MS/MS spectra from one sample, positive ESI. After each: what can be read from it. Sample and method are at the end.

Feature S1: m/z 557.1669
86.097	0.078
145.028	0.223 <C9H5O2+>
169.050	0.149 <C8H9O4+>
177.055	1.000 <C10H9O3+>
178.058	0.114
What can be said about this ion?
Composition C28H29O12+; not identified further. Likely class: Cinnamic acids and derivatives. (p = 0.91). RT = 4.2 min

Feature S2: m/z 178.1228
88.021	0.016
91.054	0.140 <C7H7+ loss of C4H9NO>
92.058	0.014
95.049	0.021 <C6H7O+ loss of C5H9N>
97.991	0.111
116.002	0.084
119.049	0.464 <C8H7O+ loss of C3H9N>
120.052	0.043
122.060	0.023 <C7H8NO+ loss of C4H8>
135.031	0.017
150.055	0.202
151.059	0.019
178.123	1.000 <precursor>
Identity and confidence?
Composition C11H16NO+; not identified further. (p = 0.96). RT = 4.3 min

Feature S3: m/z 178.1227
88.022	0.021
91.054	0.147 <C7H7+ loss of C4H9NO>
95.049	0.019
97.991	0.104
116.002	0.082
119.049	0.490 <C8H7O+ loss of C3H9N>
120.052	0.055
122.060	0.022 <C7H8NO+ loss of C4H8>
135.031	0.019
150.055	0.226
151.059	0.025
178.123	1.000 <precursor>
Which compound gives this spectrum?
Composition C11H16NO+; not identified further. (p = 0.96). RT = 4.4 min

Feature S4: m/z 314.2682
79.055	0.109 <C6H7+>
81.070	0.237 <C6H9+>
85.102	0.059 <C6H13+>
91.055	0.045 <C7H7+>
93.071	0.144 <C7H9+>
95.085	0.311 <C7H11+>
105.070	0.048 <C8H9+>
107.087	0.117
109.102	0.116 <C8H13+>
116.072	0.124
119.087	0.049 <C9H11+ loss of C9H25NO3>
121.101	0.171 <C9H13+ loss of C9H23NO3>
149.098	0.047
204.935	0.051
232.931	0.140
248.241	0.058
250.943	0.107
268.914	0.055
278.248	0.313 <C18H32NO+ loss of 2 H2O>
296.258	0.220 <C18H34NO2+ loss of H2O>
297.267	0.046
314.268	1.000 <precursor>
What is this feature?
Composition C18H36NO3+; not identified further. (p = 0.99). RT = 4.4 min

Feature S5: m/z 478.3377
81.071	0.090 <C6H9+>
84.045	0.243 <C4H6NO+>
86.060	0.363 <C4H8NO+>
95.086	0.109 <C7H11+>
97.029	0.189 <C5H5O2+>
102.055	0.136 <C4H8NO2+>
144.067	0.088
186.077	0.137 <C8H12NO4+>
188.093	0.154 <C8H14NO4+>
204.089	0.105
206.102	0.977 <C8H16NO5+>
224.115	0.090
280.266	0.094
316.290	0.435
340.292	0.248
341.292	0.106
424.313	0.196
442.316	0.563 <C24H44NO6+ loss of 2 H2O>
443.323	0.141
460.327	1.000 <C24H46NO7+ loss of H2O>
461.331	0.324
478.339	0.600 <precursor>
Best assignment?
Likely formula C24H47NO8 ([M+H]+, ion C24H48NO8+). (p = 0.93). RT = 4.5 min

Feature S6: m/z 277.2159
80.948	0.525
81.071	0.210 <C6H9+ loss of C12H20O2>
90.978	0.148
91.055	0.202 <C7H7+ loss of C11H22O2>
93.070	0.097 <C7H9+ loss of C11H20O2>
95.086	0.173 <C7H11+ loss of C11H18O2>
105.070	0.138 <C8H9+ loss of C10H20O2>
107.086	0.082 <C8H11+ loss of C10H18O2>
109.102	0.060 <C8H13+ loss of C10H16O2>
117.071	0.077 <C9H9+ loss of C9H20O2>
121.102	0.109 <C9H13+ loss of C9H16O2>
135.118	0.076 <C10H15+ loss of C8H14O2>
149.014	0.049
149.025	0.180
159.118	0.053
179.108	0.066
213.923	0.097
219.060	0.177
233.136	0.174
235.169	1.000 <C15H23O2+ loss of C3H6>
236.175	0.155
277.220	0.211 <precursor>
Identity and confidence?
Composition C18H29O2+; not identified further. (p = 1.00). RT = 4.5 min

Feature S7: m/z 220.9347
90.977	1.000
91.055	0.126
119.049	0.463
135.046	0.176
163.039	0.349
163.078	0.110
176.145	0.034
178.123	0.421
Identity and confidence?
No annotation. RT = 4.5 min

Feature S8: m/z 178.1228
88.022	0.017
91.054	0.148 <C7H7+ loss of C4H9NO>
92.058	0.014
95.049	0.018
97.991	0.105
116.002	0.074
119.049	0.472 <C8H7O+ loss of C3H9N>
120.052	0.050
122.060	0.026 <C7H8NO+ loss of C4H8>
135.031	0.022
150.055	0.240
151.059	0.020
178.123	1.000 <precursor>
Best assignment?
Composition C11H16NO+; not identified further. (p = 0.96). RT = 4.5 min

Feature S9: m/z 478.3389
81.070	0.078 <C6H9+>
84.045	0.196 <C4H6NO+>
86.061	0.245 <C4H8NO+>
97.030	0.200 <C5H5O2+>
102.056	0.186 <C4H8NO2+>
133.066	0.200
134.069	0.086
140.071	0.085 <C7H10NO2+>
144.066	0.104 <C6H10NO3+>
186.079	0.084
188.093	0.148 <C8H14NO4+>
204.089	0.076
206.102	1.000 <C8H16NO5+>
207.107	0.076
340.291	0.180
424.311	0.079
442.315	0.343 <C24H44NO6+ loss of 2 H2O>
443.327	0.190
460.327	0.796 <C24H46NO7+ loss of H2O>
461.339	0.247
462.350	0.235
478.335	0.476 <precursor>
Annotation?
Likely formula C24H47NO8 ([M+H]+, ion C24H48NO8+). (p = 0.92). RT = 4.6 min

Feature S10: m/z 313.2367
79.055	0.221 <C6H7+>
81.070	0.478 <C6H9+>
83.086	0.150 <C6H11+>
93.070	0.419 <C7H9+>
95.086	0.476 <C7H11+>
105.071	0.205 <C8H9+>
107.085	0.382 <C8H11+>
109.101	0.233 <C8H13+>
119.087	0.182
121.101	0.405 <C9H13+ loss of C9H20O4>
131.087	0.169
133.065	1.000 <C9H9O+ loss of C9H24O3>
133.103	0.139
135.117	0.286 <C10H15+ loss of C8H18O4>
145.103	0.135
147.119	0.198
149.135	0.235
173.135	0.318
192.913	0.122
248.904	0.211
266.915	0.210
277.216	0.384 <C18H29O2+ loss of 2 H2O>
What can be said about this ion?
Composition C18H33O4+; not identified further. (p = 0.99). RT = 4.6 min

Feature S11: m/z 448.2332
129.056	0.050
133.065	1.000 <C9H9O+>
134.068	0.115
151.078	0.050
279.127	0.076
297.132	0.270 <C15H21O6+ loss of C9H13NO>
298.142	0.060
390.194	0.041 <C21H28NO6+ loss of C3H6O>
Identity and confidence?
Likely formula C24H30O7 ([M+NH4]+, ion C24H34NO7+). Likely class: Benzene and substituted derivatives. (p = 0.90). RT = 4.6 min

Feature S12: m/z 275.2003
81.071	0.215 <C6H9+ loss of C12H18O2>
91.055	0.196 <C7H7+ loss of C11H20O2>
93.071	0.258 <C7H9+ loss of C11H18O2>
95.087	0.272 <C7H11+ loss of C11H16O2>
105.070	0.370 <C8H9+ loss of C10H18O2>
107.087	0.290 <C8H11+ loss of C10H16O2>
119.086	0.359 <C9H11+ loss of C9H16O2>
121.103	0.239
131.087	0.198
133.065	0.804 <C9H9O+ loss of C9H18O>
133.103	0.406
135.082	0.238
135.118	0.254
145.103	0.286
147.118	0.170
159.117	0.464 <C12H15+ loss of C6H12O2>
173.133	0.622 <C13H17+ loss of C5H10O2>
199.152	0.210
210.954	0.162
235.169	0.464 <C15H23O2+ loss of C3H4>
257.190	0.389 <C18H25O+ loss of H2O>
275.200	1.000 <precursor>
What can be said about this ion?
Composition C18H27O2+; not identified further. (p = 1.00). RT = 4.6 min

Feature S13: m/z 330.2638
79.054	0.087 <C6H7+>
81.070	0.135 <C6H9+>
83.086	0.146 <C6H11+>
93.070	0.093 <C7H9+>
95.086	0.119 <C7H11+>
97.101	0.505 <C7H13+>
98.984	0.116
99.080	0.305 <C6H11O+>
107.085	0.172 <C8H11+>
125.096	0.680 <C8H13O+>
126.099	0.082
135.117	0.091 <C10H15+ loss of C8H21NO4>
151.112	0.188 <C10H15O+ loss of C8H21NO3>
161.132	0.121 <C12H17+ loss of C6H19NO4>
163.112	0.086 <C11H15O+ loss of C7H21NO3>
171.102	0.158 <C9H15O3+ loss of C9H21NO>
179.143	0.133 <C12H19O+ loss of C6H17NO3>
189.112	1.000 <C9H17O4+ loss of C9H19N>
190.115	0.131
277.216	0.667 <C18H29O2+ loss of 2 H2O + NH3>
278.219	0.164
295.227	0.132 <C18H31O3+ loss of H2O + NH3>
Best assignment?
Likely formula C18H32O4 ([M+NH4]+, ion C18H36NO4+). Likely class: Fatty Acyls. (p = 0.98). RT = 4.7 min

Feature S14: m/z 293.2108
79.054	0.054 <C6H7+>
81.034	0.047 <C5H5O+>
81.070	0.087 <C6H9+>
91.054	0.057 <C7H7+>
93.070	0.091 <C7H9+>
95.049	0.084 <C6H7O+ loss of C12H22O2>
95.086	0.095 <C7H11+ loss of C11H18O3>
97.101	0.054 <C7H13+ loss of C11H16O3>
99.080	0.144 <C6H11O+ loss of C12H18O2>
105.070	0.055 <C8H9+ loss of C10H20O3>
107.086	0.062 <C8H11+ loss of C10H18O3>
109.101	0.071 <C8H13+ loss of C10H16O3>
119.086	0.057 <C9H11+ loss of C9H18O3>
125.096	0.054 <C8H13O+ loss of C10H16O2>
133.101	0.060 <C10H13+ loss of C8H16O3>
135.117	0.048 <C10H15+ loss of C8H14O3>
151.112	1.000 <C10H15O+ loss of C8H14O2>
152.115	0.109
177.127	0.102 <C12H17O+ loss of C6H12O2>
275.200	0.082 <C18H27O2+ loss of H2O>
277.216	0.126
293.210	0.280 <precursor>
What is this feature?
Composition C18H29O3+; not identified further. (p = 1.00). RT = 4.7 min

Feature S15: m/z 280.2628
79.055	0.021 <C6H7+>
81.070	0.126 <C6H9+ loss of C12H25NO>
82.066	0.021 <C5H8N+ loss of C13H26O>
82.946	0.083
83.086	0.067 <C6H11+ loss of C12H23NO>
91.055	0.021 <C7H7+ loss of C11H27NO>
93.071	0.021 <C7H9+ loss of C11H25NO>
95.050	0.018 <C6H7O+ loss of C12H27N>
95.086	0.115 <C7H11+ loss of C11H23NO>
107.086	0.019 <C8H11+ loss of C10H23NO>
109.102	0.073 <C8H13+ loss of C10H21NO>
119.087	0.022 <C9H11+ loss of C9H23NO>
121.102	0.036
123.118	0.021 <C9H15+ loss of C9H19NO>
133.102	0.028 <C10H13+ loss of C8H21NO>
200.201	0.019 <C12H26NO+ loss of C6H8>
216.953	0.026
220.081	0.022
234.964	0.035
250.255	0.021 <C17H32N+ loss of CH2O>
262.257	0.075
280.263	1.000 <precursor>
Which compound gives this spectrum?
Composition C18H34NO+; not identified further. (p = 0.97). RT = 4.7 min

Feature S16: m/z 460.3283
80.050	0.067 <C5H6N+>
81.070	0.099 <C6H9+>
94.065	0.095 <C6H8N+>
95.086	0.104 <C7H11+>
97.028	0.081 <C5H5O2+>
119.086	0.277 <C9H11+>
262.257	0.138
274.253	0.122
280.263	0.212 <C18H34NO+ loss of C6H12O6>
292.267	0.068
304.262	0.133
391.144	0.108
394.295	0.316 <C23H40NO4+ loss of CH6O3>
395.299	0.105
406.295	0.315 <C24H40NO4+ loss of 3 H2O>
407.296	0.094
424.306	1.000 <C24H42NO5+ loss of 2 H2O>
425.309	0.279
426.321	0.067
442.316	0.445 <C24H44NO6+ loss of H2O>
443.320	0.168
460.329	0.165 <precursor>
What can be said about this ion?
Composition C24H46NO7+; not identified further. (p = 0.96). RT = 4.7 min

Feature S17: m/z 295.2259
79.054	0.234 <C6H7+>
81.070	0.510 <C6H9+>
83.086	0.222 <C6H11+>
91.054	0.156 <C7H7+>
93.070	0.315 <C7H9+>
95.086	0.254 <C7H11+>
97.101	0.325 <C7H13+ loss of C11H18O3>
105.070	0.165 <C8H9+ loss of C10H22O3>
107.086	0.320 <C8H11+ loss of C10H20O3>
109.101	0.293 <C8H13+ loss of C10H18O3>
119.086	0.167 <C9H11+ loss of C9H20O3>
121.103	0.166
125.096	0.294 <C8H13O+ loss of C10H18O2>
133.065	1.000 <C9H9O+ loss of C9H22O2>
133.101	0.152 <C10H13+ loss of C8H18O3>
135.117	0.192 <C10H15+ loss of C8H16O3>
147.117	0.137 <C11H15+ loss of C7H16O3>
151.112	0.140 <C10H15O+ loss of C8H16O2>
189.112	0.158
232.928	0.421
250.939	0.255
277.216	0.508 <C18H29O2+ loss of H2O>
What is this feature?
Composition C18H31O3+; not identified further. (p = 1.00). RT = 4.8 min

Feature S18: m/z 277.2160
79.055	0.180 <C6H7+ loss of C12H22O2>
80.948	0.223
81.070	1.000 <C6H9+ loss of C12H20O2>
85.101	0.250 <C6H13+ loss of C12H16O2>
91.054	0.224 <C7H7+ loss of C11H22O2>
93.070	0.326 <C7H9+ loss of C11H20O2>
95.086	0.868 <C7H11+ loss of C11H18O2>
99.080	0.301 <C6H11O+ loss of C12H18O>
107.085	0.344 <C8H11+ loss of C10H18O2>
109.101	0.417 <C8H13+ loss of C10H16O2>
113.096	0.240 <C7H13O+ loss of C11H16O>
119.086	0.168 <C9H11+ loss of C9H18O2>
121.101	0.295 <C9H13+ loss of C9H16O2>
123.117	0.202 <C9H15+ loss of C9H14O2>
133.101	0.210 <C10H13+ loss of C8H16O2>
135.117	0.226 <C10H15+ loss of C8H14O2>
137.133	0.166 <C10H17+ loss of C8H12O2>
147.117	0.258 <C11H15+ loss of C7H14O2>
149.023	0.160
149.133	0.188 <C11H17+ loss of C7H12O2>
261.225	0.156
277.216	0.612 <precursor>
Annotation?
Composition C18H29O2+; not identified further. (p = 1.00). RT = 4.8 min

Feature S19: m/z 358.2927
81.070	0.123 <C6H9+>
86.060	0.294 <C4H8NO+>
95.086	0.085 <C7H11+>
102.056	0.091 <C4H8NO2+>
104.071	1.000 <C4H10NO2+>
109.102	0.036
156.038	0.078
229.120	0.040
340.290	0.074
342.190	0.030
358.295	0.220 <precursor>
Which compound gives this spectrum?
Best ion formula, uncertain: C20H40NO4+. Likely class: Carboxylic acids and derivatives. (p = 0.84). RT = 4.8 min

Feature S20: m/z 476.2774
79.054	0.116 <C6H7+>
81.070	0.197 <C6H9+>
91.054	0.089 <C7H7+>
93.070	0.151 <C7H9+>
95.085	0.215 <C7H11+>
105.070	0.081 <C8H9+>
107.086	0.112 <C8H11+>
109.101	0.097 <C8H13+>
119.086	0.265 <C9H11+>
121.101	0.114 <C9H13+>
133.103	0.071
135.080	0.089 <C9H11O+>
135.118	0.050
147.117	0.058 <C11H15+>
155.012	0.052
216.067	0.050 <C12H10NO3+>
261.225	0.057
304.263	0.120 <C20H34NO+ loss of C3H9O6P>
306.278	0.984 <C20H36NO+ loss of C3H7O6P>
335.258	1.000 <C21H35O3+ loss of C2H8NO4P>
336.261	0.319
437.193	0.153
Which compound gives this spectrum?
Fragments are those of a lysophosphatidylethanolamine. Mass fits LPE 18:3, C23H42NO7P, as [M+H]+. RT = 4.9 min

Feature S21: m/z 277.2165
79.054	0.243 <C6H7+ loss of C12H22O2>
81.070	0.331 <C6H9+ loss of C12H20O2>
83.086	0.111 <C6H11+ loss of C12H18O2>
91.054	0.141 <C7H7+ loss of C11H22O2>
93.070	0.501 <C7H9+ loss of C11H20O2>
95.085	0.279 <C7H11+ loss of C11H18O2>
105.070	0.177 <C8H9+ loss of C10H20O2>
107.086	0.328 <C8H11+ loss of C10H18O2>
109.101	0.177 <C8H13+ loss of C10H16O2>
111.080	0.104 <C7H11O+ loss of C11H18O>
119.085	0.129 <C9H11+ loss of C9H18O2>
121.101	0.235 <C9H13+ loss of C9H16O2>
133.101	0.144 <C10H13+ loss of C8H16O2>
135.117	0.252 <C10H15+ loss of C8H14O2>
145.102	0.072 <C11H13+ loss of C7H16O2>
147.117	0.149 <C11H15+ loss of C7H14O2>
149.133	0.183 <C11H17+ loss of C7H12O2>
161.135	0.120
163.148	0.081 <C12H19+ loss of C6H10O2>
171.117	0.072
259.205	0.086 <C18H27O+ loss of H2O>
277.216	1.000 <precursor>
What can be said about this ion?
Composition C18H29O2+; not identified further. (p = 1.00). RT = 4.9 min

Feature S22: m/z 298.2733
79.054	0.072 <C6H7+>
81.070	0.136 <C6H9+>
82.065	0.037
83.086	0.073 <C6H11+>
91.054	0.046 <C7H7+>
93.070	0.095 <C7H9+>
95.086	0.157 <C7H11+>
97.101	0.050 <C7H13+>
107.085	0.060 <C8H11+ loss of C10H25NO2>
109.101	0.088 <C8H13+ loss of C10H23NO2>
119.086	0.036
121.101	0.091 <C9H13+ loss of C9H23NO2>
133.101	0.032
135.117	0.052 <C10H15+ loss of C8H21NO2>
250.253	0.109 <C17H32N+ loss of CH4O2>
262.253	0.055 <C18H32N+ loss of 2 H2O>
280.263	1.000 <C18H34NO+ loss of H2O>
281.266	0.267
282.279	0.229
What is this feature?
Composition C18H36NO2+; not identified further. (p = 1.00). RT = 4.9 min

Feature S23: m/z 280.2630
79.054	0.061 <C6H7+>
81.070	0.136 <C6H9+ loss of C12H25NO>
82.065	0.039 <C5H8N+ loss of C13H26O>
83.086	0.078 <C6H11+ loss of C12H23NO>
91.054	0.047 <C7H7+ loss of C11H27NO>
93.070	0.056 <C7H9+ loss of C11H25NO>
95.086	0.140 <C7H11+ loss of C11H23NO>
97.101	0.050 <C7H13+ loss of C11H21NO>
100.076	0.029 <C5H10NO+ loss of C13H24>
105.070	0.043 <C8H9+ loss of C10H25NO>
107.086	0.056 <C8H11+ loss of C10H23NO>
109.101	0.064 <C8H13+ loss of C10H21NO>
119.086	0.054 <C9H11+ loss of C9H23NO>
121.101	0.071 <C9H13+ loss of C9H21NO>
123.117	0.031 <C9H15+ loss of C9H19NO>
133.065	0.040
133.101	0.034 <C10H13+ loss of C8H21NO>
135.082	0.022
135.117	0.037 <C10H15+ loss of C8H19NO>
250.253	0.088 <C17H32N+ loss of CH2O>
262.253	0.060 <C18H32N+ loss of H2O>
280.263	1.000 <precursor>
What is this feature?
Composition C18H34NO+; not identified further. (p = 0.98). RT = 4.9 min

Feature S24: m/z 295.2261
79.054	0.382 <C6H7+>
81.070	0.627 <C6H9+>
83.086	0.325 <C6H11+>
91.054	0.235 <C7H7+>
93.070	0.625 <C7H9+>
95.086	0.481 <C7H11+>
97.101	0.473 <C7H13+ loss of C11H18O3>
99.080	0.241 <C6H11O+ loss of C12H20O2>
105.070	0.219 <C8H9+ loss of C10H22O3>
107.086	0.485 <C8H11+ loss of C10H20O3>
109.101	0.434 <C8H13+ loss of C10H18O3>
111.081	0.219 <C7H11O+ loss of C11H20O2>
121.101	0.295 <C9H13+ loss of C9H18O3>
125.096	0.421 <C8H13O+ loss of C10H18O2>
133.101	0.281 <C10H13+ loss of C8H18O3>
135.117	0.275 <C10H15+ loss of C8H16O3>
147.117	0.236 <C11H15+ loss of C7H16O3>
151.112	0.266 <C10H15O+ loss of C8H16O2>
161.133	0.215 <C12H17+ loss of C6H14O3>
277.216	1.000 <C18H29O2+ loss of H2O>
278.219	0.311
295.226	0.526 <precursor>
Identity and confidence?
Composition C18H31O3+; not identified further. (p = 1.00). RT = 5.0 min

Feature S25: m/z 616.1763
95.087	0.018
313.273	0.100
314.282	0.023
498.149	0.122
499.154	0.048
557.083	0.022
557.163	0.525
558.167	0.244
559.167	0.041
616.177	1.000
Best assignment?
No annotation. RT = 5.0 min

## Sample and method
Organism or sample type: Zea mays with Bacillus subtilis
Instrument: Q-Exactive
Preparation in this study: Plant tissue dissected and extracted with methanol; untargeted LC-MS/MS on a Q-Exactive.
Extract: methanol
Material: corn plant tissue
Treatment: Bacillus subtilis inoculation
Title: Corn-Bacillus Interaction V
Keywords: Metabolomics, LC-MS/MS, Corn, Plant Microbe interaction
